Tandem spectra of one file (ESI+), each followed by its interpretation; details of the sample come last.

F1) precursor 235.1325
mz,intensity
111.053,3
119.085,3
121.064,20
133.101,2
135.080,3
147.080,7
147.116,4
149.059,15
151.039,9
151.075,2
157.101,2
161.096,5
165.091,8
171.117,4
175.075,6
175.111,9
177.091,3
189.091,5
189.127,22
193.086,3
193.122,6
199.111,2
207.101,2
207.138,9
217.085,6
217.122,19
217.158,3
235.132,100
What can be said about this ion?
Ion formula C14H19O3+; adduct and structure open. Confidence 1.00. Elutes at 5.2 min.
Peak assignments: 119.085: C9H11+ loss of C5H8O3 | 121.064: C8H9O+ loss of C6H10O2 | 133.101: C10H13+ loss of C4H6O3 | 135.080: C9H11O+ loss of C5H8O2 | 147.080: C10H11O+ loss of C4H8O2 | 147.116: C11H15+ loss of C3H4O3 | 149.059: C9H9O2+ loss of C5H10O | 151.039: C8H7O3+ loss of C6H12 | 151.075: C9H11O2+ loss of C5H8O | 157.101: C12H13+ loss of C2H6O3 | 161.096: C11H13O+ loss of C3H6O2 | 165.091: C10H13O2+ loss of C4H6O | 171.117: C13H15+ loss of CH2O2 + H2O | 175.075: C11H11O2+ loss of C3H8O | 175.111: C12H15O+ loss of C2H4O2 | 177.091: C11H13O2+ loss of C3H6O | 189.091: C12H13O2+ loss of C2H6O | 189.127: C13H17O+ loss of CH2O2 | 193.086: C11H13O3+ loss of C3H6 | 193.122: C12H17O2+ loss of C2H2O | 199.111: C14H15O+ loss of 2 H2O | 207.101: C12H15O3+ loss of C2H4 | 207.138: C13H19O2+ loss of CO | 217.122: C14H17O2+ loss of H2O | 235.132: C14H19O3+ (precursor)

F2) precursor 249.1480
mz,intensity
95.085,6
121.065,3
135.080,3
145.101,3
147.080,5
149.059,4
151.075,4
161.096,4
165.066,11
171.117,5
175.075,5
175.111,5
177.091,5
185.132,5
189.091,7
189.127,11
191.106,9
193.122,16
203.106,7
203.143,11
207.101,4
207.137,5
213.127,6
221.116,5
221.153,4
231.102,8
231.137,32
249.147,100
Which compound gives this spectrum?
C15H21O3+; most likely C15H20O3 as [M+H]+. No structure assigned. Confidence 1.00. Elutes at 5.3 min.
Candidates for C15H20O3 [M+H]+, with the chance of each: parthenolide, C=C1C(=O)OC2C1CCC(C)=CCCC1(C)OC21, p=17% | Eremofortin B, C=C(C)C1CC2(C)C(=CC1=O)C1OC1C(O)C2C, p=4% | Terrecyclic Acid, C=C1C(=O)CC2C3CCC(C(=O)O)C12CC3(C)C, p=3% | something else, p=76%
Peak assignments: 95.085: C7H11+ loss of C8H10O3 | 121.065: C8H9O+ loss of C7H12O2 | 135.080: C9H11O+ loss of C6H10O2 | 145.101: C11H13+ loss of C4H8O3 | 147.080: C10H11O+ loss of C5H10O2 | 149.059: C9H9O2+ loss of C6H12O | 151.075: C9H11O2+ loss of C6H10O | 161.096: C11H13O+ loss of C4H8O2 | 171.117: C13H15+ loss of C2H6O3 | 175.075: C11H11O2+ loss of C4H10O | 175.111: C12H15O+ loss of C3H6O2 | 177.091: C11H13O2+ loss of C4H8O | 185.132: C14H17+ loss of CH2O2 + H2O | 189.091: C12H13O2+ loss of C3H8O | 189.127: C13H17O+ loss of C2H4O2 | 191.106: C12H15O2+ loss of C3H6O | 193.122: C12H17O2+ loss of C3H4O | 203.106: C13H15O2+ loss of C2H6O | 203.143: C14H19O+ loss of CH2O2 | 207.101: C12H15O3+ loss of C3H6 | 207.137: C13H19O2+ loss of C2H2O | 213.127: C15H17O+ loss of 2 H2O | 221.116: C13H17O3+ loss of C2H4 | 221.153: C14H21O2+ loss of CO | 231.137: C15H19O2+ loss of H2O | 249.147: C15H21O3+ (precursor)

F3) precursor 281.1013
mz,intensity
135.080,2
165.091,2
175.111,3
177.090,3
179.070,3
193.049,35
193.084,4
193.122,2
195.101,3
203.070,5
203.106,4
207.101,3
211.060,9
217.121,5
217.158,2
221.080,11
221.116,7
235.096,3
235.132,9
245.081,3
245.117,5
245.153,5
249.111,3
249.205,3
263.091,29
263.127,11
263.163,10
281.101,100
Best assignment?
Ion formula C14H17O6+; adduct and structure open. Confidence 1.00. Elutes at 5.4 min.
Peak assignments: 135.080: C9H11O+ loss of C5H6O5 | 165.091: C10H13O2+ loss of C4H4O4 | 175.111: C12H15O+ loss of C2H2O5 | 177.090: C11H13O2+ loss of C3H4O4 | 179.070: C10H11O3+ loss of C4H6O3 | 193.049: C10H9O4+ loss of C4H8O2 | 193.084: C11H13O3+ loss of C3H4O3 | 193.122: C12H17O2+ loss of C2O4 | 195.101: C11H15O3+ loss of C3H2O3 | 203.070: C12H11O3+ loss of C2H6O3 | 203.106: C13H15O2+ loss of CH2O4 | 207.101: C12H15O3+ loss of C2H2O3 | 211.060: C10H11O5+ loss of C4H6O | 221.080: C12H13O4+ loss of C2H4O2 | 235.096: C13H15O4+ loss of CH2O2 | 263.091: C14H15O5+ loss of H2O | 281.101: C14H17O6+ (precursor)

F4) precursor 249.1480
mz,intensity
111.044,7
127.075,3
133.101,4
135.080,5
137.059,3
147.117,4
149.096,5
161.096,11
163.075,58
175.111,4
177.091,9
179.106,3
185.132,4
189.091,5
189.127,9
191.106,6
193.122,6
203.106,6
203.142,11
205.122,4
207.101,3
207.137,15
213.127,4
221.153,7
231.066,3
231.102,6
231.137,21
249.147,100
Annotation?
Ion formula C15H21O3+; adduct and structure open. Confidence 1.00. Elutes at 5.6 min.
Peak assignments: 111.044: C6H7O2+ loss of C9H14O | 127.075: C7H11O2+ loss of C8H10O | 133.101: C10H13+ loss of C5H8O3 | 135.080: C9H11O+ loss of C6H10O2 | 137.059: C8H9O2+ loss of C7H12O | 147.117: C11H15+ loss of C4H6O3 | 149.096: C10H13O+ loss of C5H8O2 | 161.096: C11H13O+ loss of C4H8O2 | 163.075: C10H11O2+ loss of C5H10O | 175.111: C12H15O+ loss of C3H6O2 | 177.091: C11H13O2+ loss of C4H8O | 179.106: C11H15O2+ loss of C4H6O | 185.132: C14H17+ loss of CH2O2 + H2O | 189.091: C12H13O2+ loss of C3H8O | 189.127: C13H17O+ loss of C2H4O2 | 191.106: C12H15O2+ loss of C3H6O | 193.122: C12H17O2+ loss of C3H4O | 203.106: C13H15O2+ loss of C2H6O | 203.142: C14H19O+ loss of CH2O2 | 205.122: C13H17O2+ loss of C2H4O | 207.101: C12H15O3+ loss of C3H6 | 207.137: C13H19O2+ loss of C2H2O | 213.127: C15H17O+ loss of 2 H2O | 221.153: C14H21O2+ loss of CO | 231.137: C15H19O2+ loss of H2O | 249.147: C15H21O3+ (precursor)

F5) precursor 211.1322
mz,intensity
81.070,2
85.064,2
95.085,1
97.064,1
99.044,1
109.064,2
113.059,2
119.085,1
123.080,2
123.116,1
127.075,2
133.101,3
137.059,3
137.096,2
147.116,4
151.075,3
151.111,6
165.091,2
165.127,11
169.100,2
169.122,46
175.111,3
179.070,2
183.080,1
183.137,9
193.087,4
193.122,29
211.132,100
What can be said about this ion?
C12H19O3+; most likely C12H18O3 as [M+H]+. No structure assigned. Confidence 0.76. Elutes at 5.8 min.
Peak assignments: 85.064: C5H9O+ loss of C7H10O2 | 109.064: C7H9O+ loss of C5H10O2 | 133.101: C10H13+ loss of C2H6O3 | 137.059: C8H9O2+ loss of C4H10O | 137.096: C9H13O+ loss of C3H6O2 | 147.116: C11H15+ loss of CH2O2 + H2O | 151.075: C9H11O2+ loss of C3H8O | 151.111: C10H15O+ loss of C2H4O2 | 165.091: C10H13O2+ loss of C2H6O | 165.127: C11H17O+ loss of CH2O2 | 169.122: C10H17O2+ loss of C2H2O | 175.111: C12H15O+ loss of 2 H2O | 183.137: C11H19O2+ loss of CO | 193.122: C12H17O2+ loss of H2O | 211.132: C12H19O3+ (precursor)

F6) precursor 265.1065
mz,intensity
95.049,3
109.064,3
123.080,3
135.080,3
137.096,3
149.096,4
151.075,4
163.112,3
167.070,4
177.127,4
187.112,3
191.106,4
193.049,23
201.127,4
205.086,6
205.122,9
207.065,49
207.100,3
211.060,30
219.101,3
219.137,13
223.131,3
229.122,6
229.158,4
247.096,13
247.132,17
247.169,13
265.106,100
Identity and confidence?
Ion formula C14H17O5+; adduct and structure open. Confidence 1.00. Elutes at 6.0 min.
Peak assignments: 95.049: C6H7O+ loss of C8H10O4 | 109.064: C7H9O+ loss of C7H8O4 | 123.080: C8H11O+ loss of C6H6O4 | 135.080: C9H11O+ loss of C5H6O4 | 137.096: C9H13O+ loss of C5H4O4 | 149.096: C10H13O+ loss of C4H4O4 | 151.075: C9H11O2+ loss of C5H6O3 | 163.112: C11H15O+ loss of C3H2O4 | 167.070: C9H11O3+ loss of C5H6O2 | 177.127: C12H17O+ loss of C2O4 | 187.112: C13H15O+ loss of CH2O4 | 191.106: C12H15O2+ loss of C2H2O3 | 193.049: C10H9O4+ loss of C4H8O | 205.086: C12H13O3+ loss of C2H4O2 | 207.065: C11H11O4+ loss of C3H6O | 207.100: C12H15O3+ loss of C2H2O2 | 211.060: C10H11O5+ loss of C4H6 | 219.101: C13H15O3+ loss of CH2O2 | 247.096: C14H15O4+ loss of H2O | 265.106: C14H17O5+ (precursor)

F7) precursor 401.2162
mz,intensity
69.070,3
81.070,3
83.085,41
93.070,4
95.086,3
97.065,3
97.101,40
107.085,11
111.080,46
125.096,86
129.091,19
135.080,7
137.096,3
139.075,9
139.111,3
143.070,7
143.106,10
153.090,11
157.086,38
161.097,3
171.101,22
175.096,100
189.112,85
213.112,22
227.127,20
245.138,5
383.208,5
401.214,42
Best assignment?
Ion formula probably C20H33O8+. Confidence 0.70. Elutes at 6.5 min.
Peak assignments: 83.085: C6H11+ | 97.101: C7H13+ | 107.085: C8H11+ | 111.080: C7H11O+ | 125.096: C8H13O+ | 129.091: C7H13O2+ | 135.080: C9H11O+ | 139.075: C8H11O2+ | 143.070: C7H11O3+ | 143.106: C8H15O2+ | 153.090: C9H13O2+ | 157.086: C8H13O3+ | 171.101: C9H15O3+ | 175.096: C8H15O4+ | 189.112: C9H17O4+ | 213.112: C11H17O4+ loss of C9H16O4 | 227.127: C12H19O4+ loss of C8H14O4 | 245.138: C12H21O5+ loss of C8H12O3 | 401.214: C20H33O8+ (precursor)

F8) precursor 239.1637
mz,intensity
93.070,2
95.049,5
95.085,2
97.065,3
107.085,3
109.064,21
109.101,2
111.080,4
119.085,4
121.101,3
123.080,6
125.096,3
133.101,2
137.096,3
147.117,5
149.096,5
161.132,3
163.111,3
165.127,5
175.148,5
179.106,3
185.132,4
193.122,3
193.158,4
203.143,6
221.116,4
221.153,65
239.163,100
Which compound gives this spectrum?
C14H23O3+; most likely C14H22O3 as [M+H]+. No structure assigned. Confidence 0.90. Elutes at 6.6 min.
Peak assignments: 95.049: C6H7O+ loss of C8H16O2 | 107.085: C8H11+ loss of C6H12O3 | 109.064: C7H9O+ loss of C7H14O2 | 111.080: C7H11O+ loss of C7H12O2 | 119.085: C9H11+ loss of C5H12O3 | 121.101: C9H13+ loss of C5H10O3 | 123.080: C8H11O+ loss of C6H12O2 | 125.096: C8H13O+ loss of C6H10O2 | 147.117: C11H15+ loss of C3H8O3 | 149.096: C10H13O+ loss of C4H10O2 | 163.111: C11H15O+ loss of C3H8O2 | 165.127: C11H17O+ loss of C3H6O2 | 175.148: C13H19+ loss of CH2O2 + H2O | 179.106: C11H15O2+ loss of C3H8O | 185.132: C14H17+ loss of 3 H2O | 193.122: C12H17O2+ loss of C2H6O | 193.158: C13H21O+ loss of CH2O2 | 203.143: C14H19O+ loss of 2 H2O | 221.153: C14H21O2+ loss of H2O | 239.163: C14H23O3+ (precursor)

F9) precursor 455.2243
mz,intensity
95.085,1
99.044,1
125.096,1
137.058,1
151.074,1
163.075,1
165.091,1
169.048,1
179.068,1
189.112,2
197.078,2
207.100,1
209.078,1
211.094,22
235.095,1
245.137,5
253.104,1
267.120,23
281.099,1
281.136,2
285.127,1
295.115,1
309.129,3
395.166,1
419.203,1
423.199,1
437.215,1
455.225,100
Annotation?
C21H36NaO9+; most likely C21H36O9 as [M+Na]+. No structure assigned. Confidence 0.95. Elutes at 6.8 min.
Peak assignments: 95.085: C7H11+ | 125.096: C8H13O+ | 137.058: C8H9O2+ | 151.074: C9H11O2+ | 163.075: C10H11O2+ | 179.068: C8H12NaO3+ | 189.112: C9H17O4+ | 197.078: C8H14NaO4+ | 207.100: C12H15O3+ | 209.078: C9H14NaO4+ | 211.094: C9H16NaO4+ | 245.137: C12H21O5+ | 267.120: C12H20NaO5+ loss of C9H16O4 | 281.099: C12H18NaO6+ loss of C9H18O3 | 281.136: C15H21O5+ loss of C6H15NaO4 | 309.129: C14H22NaO6+ loss of C7H14O3 | 395.166: C18H28NaO8+ loss of C3H8O | 455.225: C21H36NaO9+ (precursor)

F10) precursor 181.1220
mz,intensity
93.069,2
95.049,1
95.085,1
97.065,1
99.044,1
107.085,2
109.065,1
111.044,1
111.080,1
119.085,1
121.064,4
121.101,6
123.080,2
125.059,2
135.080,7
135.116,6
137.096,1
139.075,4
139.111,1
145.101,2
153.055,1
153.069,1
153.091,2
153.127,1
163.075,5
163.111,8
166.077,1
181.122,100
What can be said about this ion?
Ion formula C11H17O2+; adduct and structure open. Confidence 1.00. Elutes at 6.9 min.
Candidates for C11H16O2 [M+H]+, with the chance of each: Dihydroactinidiolide, CC1(C)CCCC2(C)OC(=O)C=C12, p=27% | 4,4-dimethyl-2-(2-oxopropyl)cyclohex-2-en-1-one, CC(=O)CC1=CC(C)(C)CCC1=O, p=3% | something else, p=70%
Peak assignments: 93.069: C7H9+ loss of C4H8O2 | 95.049: C6H7O+ loss of C5H10O | 95.085: C7H11+ loss of C4H6O2 | 97.065: C6H9O+ loss of C5H8O | 99.044: C5H7O2+ loss of C6H10 | 107.085: C8H11+ loss of C3H6O2 | 109.065: C7H9O+ loss of C4H8O | 111.044: C6H7O2+ loss of C5H10 | 111.080: C7H11O+ loss of C4H6O | 119.085: C9H11+ loss of C2H6O2 | 121.064: C8H9O+ loss of C3H8O | 121.101: C9H13+ loss of C2H4O2 | 123.080: C8H11O+ loss of C3H6O | 125.059: C7H9O2+ loss of C4H8 | 135.080: C9H11O+ loss of C2H6O | 135.116: C10H15+ loss of CH2O2 | 137.096: C9H13O+ loss of C2H4O | 139.075: C8H11O2+ loss of C3H6 | 139.111: C9H15O+ loss of C2H2O | 145.101: C11H13+ loss of 2 H2O | 153.091: C9H13O2+ loss of C2H4 | 153.127: C10H17O+ loss of CO | 163.111: C11H15O+ loss of H2O | 181.122: C11H17O2+ (precursor)

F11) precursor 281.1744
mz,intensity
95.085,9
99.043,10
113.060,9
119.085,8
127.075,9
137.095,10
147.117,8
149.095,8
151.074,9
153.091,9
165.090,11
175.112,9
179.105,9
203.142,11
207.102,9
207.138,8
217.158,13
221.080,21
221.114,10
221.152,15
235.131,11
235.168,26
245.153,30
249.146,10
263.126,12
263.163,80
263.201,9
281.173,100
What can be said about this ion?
Ion formula C16H25O4+; adduct and structure open. Confidence 0.98. Elutes at 7.0 min.
Candidates for C16H24O4 [M+H]+, with the chance of each: C=C1OC2OC3(C)CCC4C(C)CCC(C1C)C24OO3, p=5% | CC1=COC2OC3(C)CCC4C(C)CCC1(C)C24OO3, p=5% | cyclohexadecane-1,2,9,10-tetrone, O=C1CCCCCCC(=O)C(=O)CCCCCCC1=O, p=3% | CC1CCC2C(C)C(=O)OC3CC4(C)CCC1C32OO4, p=3% | something else, p=84%
Peak assignments: 95.085: C7H11+ loss of C9H14O4 | 99.043: C5H7O2+ loss of C11H18O2 | 113.060: C6H9O2+ loss of C10H16O2 | 119.085: C9H11+ loss of C7H14O4 | 127.075: C7H11O2+ loss of C9H14O2 | 137.095: C9H13O+ loss of C7H12O3 | 147.117: C11H15+ loss of C5H10O4 | 149.095: C10H13O+ loss of C6H12O3 | 151.074: C9H11O2+ loss of C7H14O2 | 153.091: C9H13O2+ loss of C7H12O2 | 165.090: C10H13O2+ loss of C6H12O2 | 175.112: C12H15O+ loss of C4H10O3 | 179.105: C11H15O2+ loss of C5H10O2 | 203.142: C14H19O+ loss of C2H6O3 | 207.138: C13H19O2+ loss of C3H6O2 | 217.158: C15H21O+ loss of CH2O2 + H2O | 221.152: C14H21O2+ loss of C2H4O2 | 235.168: C15H23O2+ loss of CH2O2 | 245.153: C16H21O2+ loss of 2 H2O | 263.163: C16H23O3+ loss of H2O | 281.173: C16H25O4+ (precursor)

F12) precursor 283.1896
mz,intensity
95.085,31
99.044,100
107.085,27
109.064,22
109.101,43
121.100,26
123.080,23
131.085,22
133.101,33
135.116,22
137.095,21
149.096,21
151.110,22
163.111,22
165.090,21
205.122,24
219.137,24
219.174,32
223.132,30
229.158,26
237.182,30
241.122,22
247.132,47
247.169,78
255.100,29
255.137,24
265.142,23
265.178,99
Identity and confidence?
C16H27O4+; most likely C16H26O4 as [M+H]+. No structure assigned. Confidence 0.84. Elutes at 7.2 min.
Peak assignments: 95.085: C7H11+ loss of C9H16O4 | 99.044: C5H7O2+ loss of C11H20O2 | 107.085: C8H11+ loss of C8H16O4 | 109.064: C7H9O+ loss of C9H18O3 | 109.101: C8H13+ loss of C8H14O4 | 121.100: C9H13+ loss of C7H14O4 | 123.080: C8H11O+ loss of C8H16O3 | 131.085: C10H11+ loss of C6H16O4 | 133.101: C10H13+ loss of C6H14O4 | 135.116: C10H15+ loss of C6H12O4 | 137.095: C9H13O+ loss of C7H14O3 | 149.096: C10H13O+ loss of C6H14O3 | 151.110: C10H15O+ loss of C6H12O3 | 163.111: C11H15O+ loss of C5H12O3 | 165.090: C10H13O2+ loss of C6H14O2 | 205.122: C13H17O2+ loss of C3H10O2 | 219.137: C14H19O2+ loss of C2H8O2 | 219.174: C15H23O+ loss of CH2O2 + H2O | 223.132: C13H19O3+ loss of C3H8O | 229.158: C16H21O+ loss of 3 H2O | 247.169: C16H23O2+ loss of 2 H2O | 265.178: C16H25O3+ loss of H2O

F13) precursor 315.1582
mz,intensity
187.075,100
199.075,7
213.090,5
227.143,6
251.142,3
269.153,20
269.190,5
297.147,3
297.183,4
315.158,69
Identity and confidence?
Ion formula C19H23O4+; adduct and structure open. Class: Prenol lipids. Confidence 1.00. Elutes at 7.2 min.
Peak assignments: 187.075: C12H11O2+ loss of C7H12O2 | 199.075: C13H11O2+ loss of C6H12O2 | 213.090: C14H13O2+ loss of C5H10O2 | 227.143: C16H19O+ loss of C3H4O3 | 269.153: C18H21O2+ loss of CH2O2 | 315.158: C19H23O4+ (precursor)

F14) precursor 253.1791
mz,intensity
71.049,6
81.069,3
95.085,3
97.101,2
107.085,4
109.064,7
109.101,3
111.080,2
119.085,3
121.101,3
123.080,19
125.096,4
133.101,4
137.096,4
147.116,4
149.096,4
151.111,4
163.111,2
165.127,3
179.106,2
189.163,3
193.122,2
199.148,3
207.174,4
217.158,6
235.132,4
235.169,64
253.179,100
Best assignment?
C15H25O3+; most likely C15H24O3 as [M+H]+. No structure assigned. Confidence 0.94. Elutes at 7.4 min.
Candidates for C15H24O3 [M+H]+, with the chance of each: 9-(3,5-dimethylfuran-2-yl)-nonanoic acid, Cc1cc(C)c(CCCCCCCCC(=O)O)o1, p=8% | 3-Methyl-5-propyl-2-furanheptanoic acid, CCCc1cc(C)c(CCCCCCC(=O)O)o1, p=4% | something else, p=88%
Peak assignments: 71.049: C4H7O+ loss of C11H18O2 | 81.069: C6H9+ loss of C9H16O3 | 95.085: C7H11+ loss of C8H14O3 | 107.085: C8H11+ loss of C7H14O3 | 109.064: C7H9O+ loss of C8H16O2 | 109.101: C8H13+ loss of C7H12O3 | 119.085: C9H11+ loss of C6H14O3 | 121.101: C9H13+ loss of C6H12O3 | 123.080: C8H11O+ loss of C7H14O2 | 125.096: C8H13O+ loss of C7H12O2 | 133.101: C10H13+ loss of C5H12O3 | 137.096: C9H13O+ loss of C6H12O2 | 147.116: C11H15+ loss of C4H10O3 | 149.096: C10H13O+ loss of C5H12O2 | 151.111: C10H15O+ loss of C5H10O2 | 165.127: C11H17O+ loss of C4H8O2 | 189.163: C14H21+ loss of CH2O2 + H2O | 199.148: C15H19+ loss of 3 H2O | 207.174: C14H23O+ loss of CH2O2 | 217.158: C15H21O+ loss of 2 H2O | 235.169: C15H23O2+ loss of H2O | 253.179: C15H25O3+ (precursor)

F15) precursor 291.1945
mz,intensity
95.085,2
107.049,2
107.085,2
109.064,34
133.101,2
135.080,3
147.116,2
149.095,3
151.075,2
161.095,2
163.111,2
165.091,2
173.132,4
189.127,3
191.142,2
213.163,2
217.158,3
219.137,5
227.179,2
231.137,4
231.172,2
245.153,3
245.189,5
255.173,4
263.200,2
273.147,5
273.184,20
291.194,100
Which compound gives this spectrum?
Ion formula C18H27O3+; adduct and structure open. Confidence 0.99. Elutes at 7.4 min.
Peak assignments: 95.085: C7H11+ loss of C11H16O3 | 107.049: C7H7O+ loss of C11H20O2 | 107.085: C8H11+ loss of C10H16O3 | 109.064: C7H9O+ loss of C11H18O2 | 133.101: C10H13+ loss of C8H14O3 | 135.080: C9H11O+ loss of C9H16O2 | 147.116: C11H15+ loss of C7H12O3 | 149.095: C10H13O+ loss of C8H14O2 | 151.075: C9H11O2+ loss of C9H16O | 161.095: C11H13O+ loss of C7H14O2 | 163.111: C11H15O+ loss of C7H12O2 | 165.091: C10H13O2+ loss of C8H14O | 173.132: C13H17+ loss of C5H10O3 | 189.127: C13H17O+ loss of C5H10O2 | 191.142: C13H19O+ loss of C5H8O2 | 213.163: C16H21+ loss of C2H6O3 | 217.158: C15H21O+ loss of C3H6O2 | 219.137: C14H19O2+ loss of C4H8O | 227.179: C17H23+ loss of CH2O2 + H2O | 231.137: C15H19O2+ loss of C3H8O | 245.153: C16H21O2+ loss of C2H6O | 245.189: C17H25O+ loss of CH2O2 | 255.173: C18H23O+ loss of 2 H2O | 263.200: C17H27O2+ loss of CO | 273.184: C18H25O2+ loss of H2O | 291.194: C18H27O3+ (precursor)

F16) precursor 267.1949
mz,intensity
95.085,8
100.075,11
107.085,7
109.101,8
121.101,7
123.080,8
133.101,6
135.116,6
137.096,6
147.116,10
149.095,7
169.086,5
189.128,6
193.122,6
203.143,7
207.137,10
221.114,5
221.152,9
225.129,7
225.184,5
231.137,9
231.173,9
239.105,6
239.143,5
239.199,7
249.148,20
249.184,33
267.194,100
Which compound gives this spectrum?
Ion formula C16H27O3+; adduct and structure open. Confidence 1.00. Elutes at 7.7 min.
Peak assignments: 95.085: C7H11+ loss of C9H16O3 | 107.085: C8H11+ loss of C8H16O3 | 109.101: C8H13+ loss of C8H14O3 | 121.101: C9H13+ loss of C7H14O3 | 123.080: C8H11O+ loss of C8H16O2 | 133.101: C10H13+ loss of C6H14O3 | 135.116: C10H15+ loss of C6H12O3 | 137.096: C9H13O+ loss of C7H14O2 | 147.116: C11H15+ loss of C5H12O3 | 149.095: C10H13O+ loss of C6H14O2 | 169.086: C9H13O3+ loss of C7H14 | 189.128: C13H17O+ loss of C3H10O2 | 193.122: C12H17O2+ loss of C4H10O | 203.143: C14H19O+ loss of C2H8O2 | 207.137: C13H19O2+ loss of C3H8O | 221.152: C14H21O2+ loss of C2H6O | 225.184: C14H25O2+ loss of C2H2O | 231.173: C16H23O+ loss of 2 H2O | 239.199: C15H27O2+ loss of CO | 249.184: C16H25O2+ loss of H2O | 267.194: C16H27O3+ (precursor)

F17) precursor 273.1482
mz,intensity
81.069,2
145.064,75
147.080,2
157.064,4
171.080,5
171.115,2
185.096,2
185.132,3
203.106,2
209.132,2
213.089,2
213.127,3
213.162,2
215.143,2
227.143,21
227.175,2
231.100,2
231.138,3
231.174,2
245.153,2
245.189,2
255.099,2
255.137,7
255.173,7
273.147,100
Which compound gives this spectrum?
Ion formula C17H21O3+; adduct and structure open. Confidence 1.00. Elutes at 7.8 min.
Peak assignments: 145.064: C10H9O+ loss of C7H12O2 | 157.064: C11H9O+ loss of C6H12O2 | 171.080: C12H11O+ loss of C5H10O2 | 185.132: C14H17+ loss of C3H4O3 | 213.127: C15H17O+ loss of C2H4O2 | 227.143: C16H19O+ loss of CH2O2 | 255.137: C17H19O2+ loss of H2O | 273.147: C17H21O3+ (precursor)

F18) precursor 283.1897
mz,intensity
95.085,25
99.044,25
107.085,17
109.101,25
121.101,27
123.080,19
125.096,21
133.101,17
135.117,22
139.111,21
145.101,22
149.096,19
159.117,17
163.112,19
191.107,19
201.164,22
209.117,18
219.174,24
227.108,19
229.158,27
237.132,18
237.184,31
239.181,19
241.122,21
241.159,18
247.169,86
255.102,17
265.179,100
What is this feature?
C16H27O4+; most likely C16H26O4 as [M+H]+. No structure assigned. Confidence 0.84. Elutes at 7.8 min.
Peak assignments: 95.085: C7H11+ loss of C9H16O4 | 99.044: C5H7O2+ loss of C11H20O2 | 107.085: C8H11+ loss of C8H16O4 | 109.101: C8H13+ loss of C8H14O4 | 121.101: C9H13+ loss of C7H14O4 | 123.080: C8H11O+ loss of C8H16O3 | 125.096: C8H13O+ loss of C8H14O3 | 133.101: C10H13+ loss of C6H14O4 | 135.117: C10H15+ loss of C6H12O4 | 139.111: C9H15O+ loss of C7H12O3 | 145.101: C11H13+ loss of C5H14O4 | 149.096: C10H13O+ loss of C6H14O3 | 163.112: C11H15O+ loss of C5H12O3 | 201.164: C15H21+ loss of CH6O4 | 209.117: C12H17O3+ loss of C4H10O | 219.174: C15H23O+ loss of CH2O2 + H2O | 229.158: C16H21O+ loss of 3 H2O | 237.184: C15H25O2+ loss of CH2O2 | 247.169: C16H23O2+ loss of 2 H2O | 265.179: C16H25O3+ loss of H2O

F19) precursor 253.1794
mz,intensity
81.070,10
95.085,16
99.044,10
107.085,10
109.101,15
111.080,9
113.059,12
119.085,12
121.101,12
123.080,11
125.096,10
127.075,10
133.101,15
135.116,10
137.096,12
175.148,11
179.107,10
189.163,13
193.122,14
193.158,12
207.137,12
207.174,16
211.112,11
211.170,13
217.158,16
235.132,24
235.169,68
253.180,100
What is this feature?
C15H25O3+; most likely C15H24O3 as [M+H]+. No structure assigned. Confidence 0.94. Elutes at 7.9 min.
Candidates for C15H24O3 [M+H]+, with the chance of each: 9-(3,5-dimethylfuran-2-yl)-nonanoic acid, Cc1cc(C)c(CCCCCCCCC(=O)O)o1, p=8% | 3-Methyl-5-propyl-2-furanheptanoic acid, CCCc1cc(C)c(CCCCCCC(=O)O)o1, p=4% | something else, p=88%
Peak assignments: 81.070: C6H9+ loss of C9H16O3 | 95.085: C7H11+ loss of C8H14O3 | 99.044: C5H7O2+ loss of C10H18O | 107.085: C8H11+ loss of C7H14O3 | 109.101: C8H13+ loss of C7H12O3 | 111.080: C7H11O+ loss of C8H14O2 | 113.059: C6H9O2+ loss of C9H16O | 119.085: C9H11+ loss of C6H14O3 | 121.101: C9H13+ loss of C6H12O3 | 123.080: C8H11O+ loss of C7H14O2 | 125.096: C8H13O+ loss of C7H12O2 | 127.075: C7H11O2+ loss of C8H14O | 133.101: C10H13+ loss of C5H12O3 | 135.116: C10H15+ loss of C5H10O3 | 137.096: C9H13O+ loss of C6H12O2 | 175.148: C13H19+ loss of C2H6O3 | 179.107: C11H15O2+ loss of C4H10O | 189.163: C14H21+ loss of CH2O2 + H2O | 193.122: C12H17O2+ loss of C3H8O | 193.158: C13H21O+ loss of C2H4O2 | 207.137: C13H19O2+ loss of C2H6O | 207.174: C14H23O+ loss of CH2O2 | 217.158: C15H21O+ loss of 2 H2O | 235.169: C15H23O2+ loss of H2O | 253.180: C15H25O3+ (precursor)

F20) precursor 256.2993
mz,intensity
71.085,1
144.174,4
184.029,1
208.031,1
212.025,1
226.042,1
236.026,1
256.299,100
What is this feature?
Ion formula C17H38N+; adduct and structure open. Confidence 0.94. Elutes at 8.1 min.
Peak assignments: 71.085: C5H11+ loss of C12H27N | 144.174: C9H22N+ loss of C8H16 | 256.299: C17H38N+ (precursor)

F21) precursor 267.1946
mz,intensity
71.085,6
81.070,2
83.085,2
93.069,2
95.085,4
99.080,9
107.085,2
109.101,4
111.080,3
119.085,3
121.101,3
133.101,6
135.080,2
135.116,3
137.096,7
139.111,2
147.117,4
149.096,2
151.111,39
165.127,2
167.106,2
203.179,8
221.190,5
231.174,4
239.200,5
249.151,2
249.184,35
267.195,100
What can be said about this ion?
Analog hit: FA 18:2;O | [M+H]+ | delta -30.0470 | -C2H6. So [M+H]+ of C16H26O3. The link is tentative. Elutes at 8.2 min.
Peak assignments: 81.070: C6H9+ loss of C10H18O3 | 83.085: C6H11+ loss of C10H16O3 | 93.069: C7H9+ loss of C9H18O3 | 95.085: C7H11+ loss of C9H16O3 | 99.080: C6H11O+ loss of C10H16O2 | 107.085: C8H11+ loss of C8H16O3 | 109.101: C8H13+ loss of C8H14O3 | 111.080: C7H11O+ loss of C9H16O2 | 119.085: C9H11+ loss of C7H16O3 | 121.101: C9H13+ loss of C7H14O3 | 133.101: C10H13+ loss of C6H14O3 | 135.080: C9H11O+ loss of C7H16O2 | 135.116: C10H15+ loss of C6H12O3 | 137.096: C9H13O+ loss of C7H14O2 | 139.111: C9H15O+ loss of C7H12O2 | 147.117: C11H15+ loss of C5H12O3 | 149.096: C10H13O+ loss of C6H14O2 | 151.111: C10H15O+ loss of C6H12O2 | 165.127: C11H17O+ loss of C5H10O2 | 203.179: C15H23+ loss of CH2O2 + H2O | 221.190: C15H25O+ loss of CH2O2 | 231.174: C16H23O+ loss of 2 H2O | 249.184: C16H25O2+ loss of H2O | 267.195: C16H27O3+ (precursor)

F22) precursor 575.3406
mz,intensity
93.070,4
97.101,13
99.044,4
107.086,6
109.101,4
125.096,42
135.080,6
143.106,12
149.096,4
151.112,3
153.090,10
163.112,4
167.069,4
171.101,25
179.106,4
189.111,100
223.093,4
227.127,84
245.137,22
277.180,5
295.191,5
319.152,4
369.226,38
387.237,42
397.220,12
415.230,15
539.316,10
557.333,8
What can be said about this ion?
C29H51O11+; most likely C29H50O11 as [M+H]+. No structure assigned. Confidence 0.96. Elutes at 8.4 min.
Peak assignments: 97.101: C7H13+ | 107.086: C8H11+ | 125.096: C8H13O+ | 135.080: C9H11O+ | 143.106: C8H15O2+ | 153.090: C9H13O2+ | 171.101: C9H15O3+ | 189.111: C9H17O4+ | 227.127: C12H19O4+ | 245.137: C12H21O5+ | 277.180: C17H25O3+ | 369.226: C20H33O6+ | 387.237: C20H35O7+ loss of C9H16O4 | 397.220: C21H33O7+ loss of C8H18O4

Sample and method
Source given for the study: environmental samples
MS platform: LTQ Orbitrap Elite
Material: sea spray aerosol on filter
Dataset: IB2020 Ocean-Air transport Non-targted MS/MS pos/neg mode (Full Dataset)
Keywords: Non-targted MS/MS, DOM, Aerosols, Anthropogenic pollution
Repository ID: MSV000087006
